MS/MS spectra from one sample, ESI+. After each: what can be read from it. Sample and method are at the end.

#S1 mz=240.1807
195.1230  100 "C8H19O5+"; 89.0598  51 "C4H9O2+"; 133.0860  34; 222.0764  14; 107.0703  8 "C4H11O3+"; 177.1120  8 "C8H17O4+"; 222.1132  6; 194.0811  6; 99.0441  6 "C5H7O2+"; 151.0966  3
-> Ion C10H26NO5+, likely [M+NH4]+ of C10H22O5; structure open. Class: Organooxygen compounds. Estimated probability 0.93. RT = 1.3 min.
Structure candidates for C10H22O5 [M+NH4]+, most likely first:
- 3,6,9,12-Tetraoxatetradecan-1-ol, CCOCCOCCOCCOCCO (43%)
- not listed (57%)

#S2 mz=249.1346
249.1349  100 "precursor"; 221.1401  45; 122.0714  31 "C6H8N3+"; 123.0792  27 "C6H9N3+•"; 81.0450  15 "C4H5N2+"; 204.1135  13 "C11H14N3O+"; 124.0871  11 "C6H10N3+"; 100.0758  5 "C5H10NO+"; 164.1059  4; 178.0979  2 "C9H12N3O+"
-> Ion C12H17N4O2+, likely [M+H]+ of C12H16N4O2; structure open. Class: Diazines. Estimated probability 0.85. RT = 1.4 min.
Structure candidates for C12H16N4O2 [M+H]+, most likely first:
- CC(=CC=CO)N(C=O)Cc1cnc(C)nc1N (in silico) (13%)
- not listed (87%)

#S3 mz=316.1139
184.0719  100 "C7H10N3O3+"; 166.0613  99 "C7H8N3O2+"; 84.0558  15 "C3H6N3+"; 138.0661  11 "C6H8N3O+"; 316.1109  5 "precursor"; 128.0456  4 "C4H6N3O2+"
-> Level 4: C12H17N3O7 | [M+H]+. RT = 1.2 min

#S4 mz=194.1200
194.1176  100 "precursor"; 135.0442  48 "C8H7O2+"; 166.0727  23; 167.0566  7; 176.1063  3 "C11H14NO+"; 176.0704  2; 88.0395  2 "C3H6NO2+"; 107.0492  2; 148.1122  2
-> Ion formula C11H16NO2+; adduct and structure open. Estimated probability 0.91. RT = 1.2 min

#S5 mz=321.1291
174.0763  100 "C7H12NO4+"; 146.0813  32 "C6H12NO3+"; 102.0550  15 "C4H8NO2+"; 128.0707  11 "C6H10NO2+"; 86.0602  10 "C4H8NO+"; 114.0551  9 "C5H8NO2+"; 88.0394  8 "C3H6NO2+"; 321.1306  7 "precursor"; 138.0550  4; 100.0758  3
-> Ion C12H21N2O8+, likely [M+H]+ of C12H20N2O8; structure open. Estimated probability 0.99. RT = 1.3 min.
Structure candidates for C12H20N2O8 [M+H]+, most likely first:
- COC(=O)CN(CCN(CC(=O)O)CC(=O)OC)CC(=O)O (15%)
- CC(C(=O)O)N(CCN(CC(=O)O)C(C)C(=O)O)CC(=O)O (7%)
- O=C(O)CCN(CCN(CCC(=O)O)CC(=O)O)CC(=O)O (4%)
- not listed (74%)

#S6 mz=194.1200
194.1178  100 "precursor"; 135.0441  44 "C8H7O2+"; 166.0726  27; 167.0565  8; 176.1068  4 "C11H14NO+"; 88.0394  4 "C3H6NO2+"; 107.0492  3 "C7H7O+"; 176.0701  3; 181.0726  2; 148.0756  2 "C9H10NO+"
-> Ion formula C11H16NO2+; adduct and structure open. Estimated probability 0.91. RT = 1.4 min

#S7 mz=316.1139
184.0718  100 "C7H10N3O3+"; 166.0613  97 "C7H8N3O2+"; 84.0558  14 "C3H6N3+"; 138.0661  12 "C6H8N3O+"; 128.0456  5 "C4H6N3O2+"; 316.1130  4 "precursor"; 280.0932  3
-> Best formula C12H17N3O7 as [M+H]+; not identified further. RT = 1.2 min

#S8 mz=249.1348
249.1351  100 "precursor"; 219.1245  15 "C11H15N4O+"; 221.1401  12; 122.0714  10 "C6H8N3+"; 123.0791  8 "C6H9N3+•"; 81.0449  4 "C4H5N2+"; 204.1132  4 "C11H14N3O+"; 124.0871  3 "C6H10N3+"; 174.1026  2 "C10H12N3+"; 178.0976  2 "C9H12N3O+"
-> Tentative composition C12H17N4O2+. Estimated probability 0.78. RT = 1.2 min

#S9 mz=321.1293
174.0764  100 "C7H12NO4+"; 146.0813  31 "C6H12NO3+"; 102.0551  13 "C4H8NO2+"; 86.0602  11 "C4H8NO+"; 128.0707  10 "C6H10NO2+"; 114.0551  9 "C5H8NO2+"; 88.0395  8 "C3H6NO2+"; 100.0758  3
-> Ion C12H21N2O8+, likely [M+H]+ of C12H20N2O8; structure open. Class: Carboxylic acids and derivatives. Estimated probability 0.99. RT = 1.1 min.
Structure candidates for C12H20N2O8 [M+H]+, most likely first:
- COC(=O)CN(CCN(CC(=O)O)CC(=O)OC)CC(=O)O (15%)
- CC(C(=O)O)N(CCN(CC(=O)O)C(C)C(=O)O)CC(=O)O (7%)
- O=C(O)CCN(CCN(CCC(=O)O)CC(=O)O)CC(=O)O (4%)
- not listed (74%)

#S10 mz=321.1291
174.0764  100 "C7H12NO4+"; 146.0814  33 "C6H12NO3+"; 102.0551  15 "C4H8NO2+"; 86.0603  12 "C4H8NO+"; 128.0708  11 "C6H10NO2+"; 114.0551  10 "C5H8NO2+"; 88.0395  7 "C3H6NO2+"; 100.0758  4
-> Ion C12H21N2O8+, likely [M+H]+ of C12H20N2O8; structure open. Class: Carboxylic acids and derivatives. Estimated probability 0.99. RT = 1.2 min.
Structure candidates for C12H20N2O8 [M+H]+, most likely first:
- COC(=O)CN(CCN(CC(=O)O)CC(=O)OC)CC(=O)O (15%)
- CC(C(=O)O)N(CCN(CC(=O)O)C(C)C(=O)O)CC(=O)O (7%)
- O=C(O)CCN(CCN(CCC(=O)O)CC(=O)O)CC(=O)O (4%)
- not listed (74%)

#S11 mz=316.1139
184.0719  100 "C7H10N3O3+"; 166.0614  95 "C7H8N3O2+"; 84.0558  15 "C3H6N3+"; 138.0663  12 "C6H8N3O+"; 316.1154  5 "precursor"; 128.0456  4; 298.1646  3
-> Formula only (level 4): C12H17N3O7, [M+H]+. RT = 1.4 min

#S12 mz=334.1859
298.1645  100 "C15H24NO5+"; 334.1880  62 "precursor"; 316.1756  43 "C15H26NO6+"; 280.1541  22 "C15H22NO4+"; 190.1077  18 "C8H16NO4+"; 172.0970  7 "C8H14NO3+"; 98.0604  7 "C5H8NO+"; 138.0665  6; 120.0812  5 "C8H10N+"
-> Ion C15H28NO7+, likely [M+H]+ of C15H27NO7; structure open. Estimated probability 0.91. RT = 1.4 min

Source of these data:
Source: Pseudo-nitzschia delicatissima
MS platform: Q-Exactive
Run details: material: culture dissolved organic matter; extract: filtered (DOM)
Study: Pseudonitzschia Metabolomes
